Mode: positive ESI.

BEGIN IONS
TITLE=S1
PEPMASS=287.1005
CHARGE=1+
52.989 4
69.948 4
123.053 14 C4H8N2NaO+
151.047 10 C5H8N2NaO2+
152.032 13 C5H7NNaO3+
162.890 4
169.057 8
242.079 5
270.073 27 C13H13NNaO4+
287.100 100 precursor
END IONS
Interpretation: [M+Na]+ of Phenylacetylglutamine (C13H16N2O4); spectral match. NC(=O)CCC(NC(=O)Cc1ccccc1)C(=O)O. RT = 97 s

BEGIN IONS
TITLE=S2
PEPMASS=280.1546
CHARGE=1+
60.081 13 C3H10N+
85.029 100 C4H5O2+
91.054 5 C7H7+
126.928 5
221.081 9 C12H13O4+
280.154 35 precursor
END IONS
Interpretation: The ion is C15H22NO4+. RT = 118 s

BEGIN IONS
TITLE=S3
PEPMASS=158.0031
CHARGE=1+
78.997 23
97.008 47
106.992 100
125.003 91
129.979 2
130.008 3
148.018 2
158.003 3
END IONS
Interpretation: No annotation. RT = 120 s

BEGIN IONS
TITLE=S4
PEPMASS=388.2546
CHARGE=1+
89.060 100 C4H9O2+ (*CCOCCO)
133.086 54 C6H13O3+ (*CCOCCOCCO)
177.112 9 C8H17O4+ (*CCOCCOCCOCCO)
199.108 4
371.227 15 C16H35O9+
END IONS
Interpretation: C16H34O9, seen as [M+NH4]+; assigned to Octaethylene glycol, OCCOCCOCCOCCOCCOCCOCCOCCO. Class: Organooxygen compounds. RT = 130 s.
Structure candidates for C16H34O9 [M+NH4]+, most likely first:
  0.92 Octaethylene glycol, OCCOCCOCCOCCOCCOCCOCCOCCO
  0.08 something else

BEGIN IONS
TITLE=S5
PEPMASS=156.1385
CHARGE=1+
57.070 5 C4H9+
58.066 5 C3H8N+
69.070 5 C5H9+
71.086 3 C5H11+
86.097 17 C5H12N+
97.101 3 C7H13+
100.076 4 C5H10NO+
111.117 11 C8H15+
114.091 8 C6H12NO+
156.138 100 precursor
END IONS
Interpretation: The ion is C9H18NO+. RT = 132 s

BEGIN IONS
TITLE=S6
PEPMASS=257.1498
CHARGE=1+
83.086 11 C6H11+
84.045 17 C4H6NO+
111.081 24 C7H11O+
128.107 19 C7H14NO+
129.066 30 C5H9N2O2+
130.050 100 C5H8NO3+
140.068 19
147.076 35 C5H11N2O3+
240.123 18 C12H18NO4+
257.150 37 precursor
END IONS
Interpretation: Likely formula C12H20N2O4 ([M+H]+, ion C12H21N2O4+). RT = 144 s.
Structure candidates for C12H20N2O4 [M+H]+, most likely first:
  0.17 N(2)-[(2E)-3-methylhex-2-enoyl]-glutamine, CCCC(C)=CC(=O)NC(CCC(N)=O)C(=O)O
  0.06 5-amino-2-(hept-2-enoylamino)-5-oxopentanoic acid, CCCCC=CC(=O)NC(CCC(N)=O)C(=O)O (in silico)
  0.77 something else

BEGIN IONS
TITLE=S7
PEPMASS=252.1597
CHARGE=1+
58.066 8 C3H8N+
71.878 4
86.097 11 C5H12N+
107.049 12 C7H7O+
110.073 5
114.128 25 C7H16N+
147.162 5
151.039 5 C8H7O3+
162.114 4
252.159 100 precursor
END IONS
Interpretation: Likely formula C14H21NO3 ([M+H]+, ion C14H22NO3+). Class: Benzene and substituted derivatives. RT = 146 s.
Structure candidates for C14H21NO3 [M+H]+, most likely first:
  0.16 4-[3-(diethylamino)propoxy]benzoic acid, CCN(CC)CCCOc1ccc(C(=O)O)cc1
  0.04 4-[3-(butylamino)propoxy]benzoic acid, CCCCNCCCOc1ccc(C(=O)O)cc1
  0.80 something else

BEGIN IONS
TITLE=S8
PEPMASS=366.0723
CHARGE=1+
78.887 6
92.049 14 C6H6N+
122.060 8 C7H8NO+
140.932 5
216.016 6
366.073 100 precursor
END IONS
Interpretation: The ion is C16H14F2N3O3S+. RT = 148 s.
Structure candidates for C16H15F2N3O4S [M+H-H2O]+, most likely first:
  0.30 Pantoprazole, COc1ccnc(CS(=O)c2nc3cc(OC(F)F)ccc3[nH]2)c1OC
  0.70 something else

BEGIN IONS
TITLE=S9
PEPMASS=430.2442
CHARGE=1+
54.959 4
84.081 9 C5H10N+
95.086 5 C7H11+
99.044 7 C5H7O2+
102.091 7 C5H12NO+
115.039 12 C5H7O3+
123.117 35 C9H15+
159.065 24 C7H11O4+
216.123 100 C10H18NO4+
430.244 12 precursor
END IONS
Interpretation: The ion is C21H36NO8+. RT = 160 s

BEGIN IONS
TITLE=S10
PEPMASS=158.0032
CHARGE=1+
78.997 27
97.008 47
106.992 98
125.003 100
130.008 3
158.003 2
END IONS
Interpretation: Unknown. RT = 162 s

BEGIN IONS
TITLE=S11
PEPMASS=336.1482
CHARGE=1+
99.044 24 C5H7O2+
107.086 26 C8H11+
122.027 100 C3H8NO2S+
131.016 16 C5H7O2S+
135.081 28 C9H11O+
143.106 25 C8H15O2+
153.091 55 C9H13O2+
197.117 70 C11H17O3+
229.089 14 C11H17O3S+
274.112 27 C12H20NO4S+
END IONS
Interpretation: Likely formula C14H25NO6S ([M+H]+, ion C14H26NO6S+). RT = 164 s

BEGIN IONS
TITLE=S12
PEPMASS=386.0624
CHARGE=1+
110.060 47 C6H8NO+
126.055 76 C6H8NO2+
138.055 100 C7H8NO2+
139.063 18 C7H9NO2+•
154.050 29
156.066 56
185.052 59 C8H7F2N2O+
307.076 17 C14H11F2N3O3+•
322.100 23 C15H14F2N3O3+
386.062 70 precursor
END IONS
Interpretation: Likely formula C15H13F2N3O5S ([M+H]+, ion C15H14F2N3O5S+). Class: Benzimidazoles. RT = 170 s.
Structure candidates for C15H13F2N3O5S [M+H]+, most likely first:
  0.18 COc1c(CS(=O)(=O)c2nc3ccc(OC(F)F)cc3[nH]2)[nH]ccc1=O (in silico)
  0.82 something else

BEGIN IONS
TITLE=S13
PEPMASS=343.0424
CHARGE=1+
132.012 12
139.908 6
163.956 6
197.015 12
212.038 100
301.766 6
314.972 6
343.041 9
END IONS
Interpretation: Unknown. RT = 173 s

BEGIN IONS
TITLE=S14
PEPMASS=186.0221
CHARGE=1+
96.044 3 C5H6NO+
124.039 19 C6H6NO2+
126.000 2 C5H4NOS+
126.018 2 C5H4NO3+
143.003 7 C5H5NO2S+•
153.996 4 C6H4NO2S+
154.050 3 C7H8NO3+
168.012 8 C7H6NO2S+
170.998 19 C6H5NO3S+•
186.022 100 precursor
END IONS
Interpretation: Likely formula C7H7NO3S ([M+H]+, ion C7H8NO3S+). RT = 176 s

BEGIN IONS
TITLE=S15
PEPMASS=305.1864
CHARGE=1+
90.977 5
95.086 7 C7H11+
108.081 6 C7H10N+
124.076 9 C7H10NO+
138.091 16 C8H12NO+
166.086 28 C9H12NO2+
168.102 7 C9H14NO2+
180.102 100 C10H14NO2+
245.165 21 C15H21N2O+
305.185 10 precursor
END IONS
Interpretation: The ion is C17H25N2O3+. RT = 176 s

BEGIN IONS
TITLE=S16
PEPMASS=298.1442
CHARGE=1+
103.925 5
110.097 8 C7H12N+
154.086 13 C8H12NO2+
155.094 100
211.131 10
252.115 6
298.142 13 precursor
END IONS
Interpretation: Tentative composition C18H20NO3+. RT = 179 s

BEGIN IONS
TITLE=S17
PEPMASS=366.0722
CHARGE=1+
92.050 14 C6H6N+
122.060 10 C7H8NO+
140.071 3 C7H10NO2+
152.071 7 C8H10NO2+
229.024 2
293.074 3 C14H11F2N2O3+
307.089 2 C15H13F2N2O3+
318.068 2 C15H10F2N3O3+
335.052 1 C15H11F2N3O2S+•
366.072 100 precursor
END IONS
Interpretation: The ion is C16H14F2N3O3S+. Class: Benzimidazoles. RT = 181 s.
Structure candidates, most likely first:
  0.30 Pantoprazole, COc1ccnc(CS(=O)c2nc3cc(OC(F)F)ccc3[nH]2)c1OC as [M+H-H2O]+
  0.04 COc1ccnc(CSc2nc3cc4c(cc3[nH]2)OC4(F)F)c1OC as [M+H]+ (in silico)
  0.66 something else

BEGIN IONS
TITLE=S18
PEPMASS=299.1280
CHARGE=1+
107.049 87 C7H7O+ (*Cc1cccc(O)c1)
121.065 5 C8H9O+
133.065 100 C9H9O+
145.064 8 C10H9O+
149.060 11 C9H9O2+
159.080 8 C11H11O+
235.112 7 C17H15O+
245.097 9 C18H13O+
263.107 13 C18H15O2+
281.118 10 C18H17O3+
END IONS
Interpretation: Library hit: Enterolactone; C18H18O4; [M+H]+; O=C1OCC(Cc2cccc(O)c2)C1Cc1cccc(O)c1. RT = 181 s

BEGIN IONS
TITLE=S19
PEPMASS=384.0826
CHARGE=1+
107.073 6
122.060 5 C7H8NO+
138.055 100 C7H8NO2+ (*c1nccc(OC)c1OC)
152.071 2 C8H10NO2+ (*Cc1nccc(OC)c1OC)
153.079 26 C8H11NO2+•
168.066 3
170.081 3
200.038 72 C8H10NO3S+ (*S(=O)Cc1nccc(OC)c1OC)
END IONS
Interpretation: C16H15F2N3O4S, seen as [M+H]+. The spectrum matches Pantoprazole, c1cnc(CS(=O)c2nc3ccc(OC(F)F)cc3[nH]2)c(OC)c1OC (MSI level 2). RT = 182 s

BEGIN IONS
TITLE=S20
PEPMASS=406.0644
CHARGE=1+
146.058 5
175.061 10
190.047 7
192.063 93
222.020 100
223.027 5
253.993 62 C8H5F2N2NaO2S+•
368.048 16
388.054 15 C16H13F2N3NaO3S+
406.065 44 precursor
END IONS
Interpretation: Pantoprazole, C16H15F2N3O4S, [M+Na]+, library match (level 2). SMILES COc1ccnc(CS(=O)c2nc3ccc(OC(F)F)cc3[nH]2)c1OC A positional isomer or stereoisomer could give the same spectrum. RT = 182 s

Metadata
Species: Homo sapiens
Mass spectrometer: Q Exactive
Study design: Untargeted LC-MS/MS profiling of plasma from patients with osteoarthritis. The runs are individual patient samples together with pooled QC and blanks, with no comparison groups.
Run details: material: plasma; clinical group: osteoarthritis
Project: 05122022 Osteoarthritis plasma
Tags: plasma, arthritis
